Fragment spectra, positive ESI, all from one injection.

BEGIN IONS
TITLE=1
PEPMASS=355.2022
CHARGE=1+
86.123 13
116.059 16
117.061 15
119.059 15 C7H7N2+
120.062 14
121.076 17 C7H9N2+
130.063 12 C9H8N+
135.091 60 C8H11N2+
137.134 12
143.072 15 C7H11O3+
144.081 100 C10H10N+
145.063 16 C10H9O+
145.087 14
161.969 10
164.068 13
167.071 12 C9H11O3+ (C12H16N2 lost)
173.877 11
175.092 14
176.015 12
179.041 12
180.100 21 C10H14NO2+ (C11H13NO lost)
194.099 14
198.121 11
198.940 14
207.112 15 C11H15N2O2+ (C10H12O lost)
209.114 16
212.127 27 C11H18NO3+ (C10H9N lost)
220.111 10 C16H14N+ (C5H13NO3 lost)
224.124 11
244.835 11
257.239 11
260.140 12
277.170 13 C19H21N2+ (C2H6O3 lost)
294.952 12
305.165 11 C20H21N2O+ (CH6O2 lost)
355.205 38 C21H27N2O3+ (precursor)
END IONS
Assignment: Composition C21H27N2O3+; not identified further. Estimated probability 0.97. Retention time: 3.5 min.

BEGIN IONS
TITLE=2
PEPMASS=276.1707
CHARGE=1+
117.119 9
118.064 9 C8H8N+ (C7H14N2O2 lost)
122.064 10
123.117 9 C9H15+ (C6H7N3O2 lost)
124.122 7
128.058 7
132.013 7
134.097 17 C9H12N+ (C6H10N2O2 lost)
144.077 8 C5H10N3O2+ (C10H12 lost)
145.048 30
145.085 8
145.968 10
146.059 20 C9H8NO+ (C6H14N2O lost)
146.125 8
147.028 7
147.067 79
148.070 15
148.111 8 C10H14N+ (C5H8N2O2 lost)
149.045 9
159.112 10 C7H15N2O2+ (C8H7N lost)
160.078 9
161.085 12
162.092 100 C10H12NO+ (C5H10N2O lost)
163.093 23
171.096 9
173.081 17
173.112 9
176.105 43 C11H14NO+ (C4H8N2O lost)
177.107 7
188.105 14 C12H14NO+ (C3H8N2O lost)
189.110 7
198.926 7
200.005 8
202.110 15
219.120 11
234.950 10
END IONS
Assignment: C15H22N3O2+; most likely C15H21N3O2 as [M+H]+. No structure assigned. Class: Indoles and derivatives. Estimated probability 0.94. Retention time: 3.1 min.
Ranked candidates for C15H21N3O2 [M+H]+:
  Physostigmine, CNC(=O)Oc1ccc2c(c1)C1(C)CCN(C)C1N2C (0.13)
  not listed (0.87)

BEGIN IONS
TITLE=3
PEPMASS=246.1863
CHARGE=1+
174.130 4
189.113 5
214.122 9
215.129 13
216.136 15 C14H18NO+ (C2H6 lost)
230.153 100 C15H20NO+ (CH4 lost)
231.160 44
232.161 9
246.184 81 C16H24NO+ (precursor)
END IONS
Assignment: C16H24NO+; most likely C16H23NO as [M+H]+. No structure assigned. Estimated probability 0.91. Retention time: 6.5 min.
Ranked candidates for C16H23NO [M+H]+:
  5,7-ditert-butyl-2-methyl-1,3-benzoxazole, Cc1nc2cc(C(C)(C)C)cc(C(C)(C)C)c2o1 (0.33)
  6,8-ditert-butyl-2H-pyrano[2,3-c]pyridine, CC(C)(C)c1cc2c(c(C(C)(C)C)n1)OCC=C2 (0.04)
  not listed (0.63)

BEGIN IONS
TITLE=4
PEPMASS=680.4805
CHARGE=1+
223.077 5
234.187 5 C15H24NO+
265.827 5
266.970 5
307.072 5
307.113 14 C23H15O+
324.891 7
327.076 11
360.746 5
363.185 5
383.138 29 C22H24O4P+
384.136 6 C21H23NO4P+
439.201 50 C26H32O4P+
439.320 5
440.206 23
441.201 5
453.126 5
487.737 5
495.262 100 C30H40O4P+ (C12H27N lost)
496.267 28
497.270 6
550.904 5
551.325 65 C34H48O4P+ (C8H19N lost)
552.330 35
554.310 5
569.468 5 C41H61O+ (CH6NO3P lost)
583.493 5
607.394 36 C38H56O4P+ (C4H11N lost)
608.392 22 C37H55NO4P+ (C5H12 lost)
638.519 6
638.839 6
663.450 16 C42H64O4P+ (NH3 lost)
664.454 8
677.434 7
678.526 8
678.944 9
END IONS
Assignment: Composition C42H67NO4P+; not identified further. Class: Organic phosphoric acids and derivatives. Estimated probability 0.94. Retention time: 8.4 min.

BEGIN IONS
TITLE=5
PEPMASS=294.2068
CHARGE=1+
97.993 5
106.063 7 C7H8N+ (C10H20O3 lost)
122.005 5
122.034 23
123.040 13
124.044 7
128.901 8
133.102 6 C10H13+ (C7H15NO3 lost)
135.045 6 C8H7O2+ (C9H21NO lost)
136.852 6
137.013 7
137.059 100 C8H9O2+ (C9H19NO lost)
138.063 14
142.130 6
150.092 5 C9H12NO+ (C8H16O2 lost)
158.152 5
175.179 6
189.090 5
198.126 7 C14H16N+ (C3H12O3 lost)
205.994 9
234.925 5
250.863 6
253.138 6
258.970 5
281.151 7
END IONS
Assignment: Composition C17H28NO3+; not identified further. Class: Phenols. Estimated probability 0.99. Retention time: 5.1 min.

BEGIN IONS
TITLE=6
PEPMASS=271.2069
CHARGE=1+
93.071 24 C7H9+ (C12H18O lost)
95.086 22 C7H11+ (C12H16O lost)
97.065 32 C6H9O+ (C13H18 lost)
105.069 42 C8H9+ (C11H18O lost)
107.089 25
115.056 22 C9H7+ (C10H20O lost)
117.071 27 C9H9+ (C10H18O lost)
119.085 35 C9H11+ (C10H16O lost)
123.078 22
128.062 27
129.070 45 C10H9+ (C9H18O lost)
130.077 22
131.087 34
133.098 25
141.067 28
142.077 23
143.085 66 C11H11+ (C8H16O lost)
145.100 64 C11H13+ (C8H14O lost)
147.117 32 C11H15+ (C8H12O lost)
154.076 22
155.084 100 C12H11+ (C7H16O lost)
156.092 21
157.102 35 C12H13+ (C7H14O lost)
159.114 68
161.134 23
167.088 27
169.100 46 C13H13+ (C6H14O lost)
171.114 25 C13H15+ (C6H12O lost)
173.134 24
181.103 21
183.118 36 C14H15+ (C5H12O lost)
185.130 21 C14H17+ (C5H10O lost)
197.129 40
199.145 25
209.128 21
253.196 20 C19H25+ (H2O lost)
END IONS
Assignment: Composition C19H27O+; not identified further. Estimated probability 0.91. Retention time: 5.0 min.

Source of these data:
Instrument: maXis
This injection: run type: standard; dose: 10 µM; extract: methanol
Dataset: NIH Pharmacologically Active Library
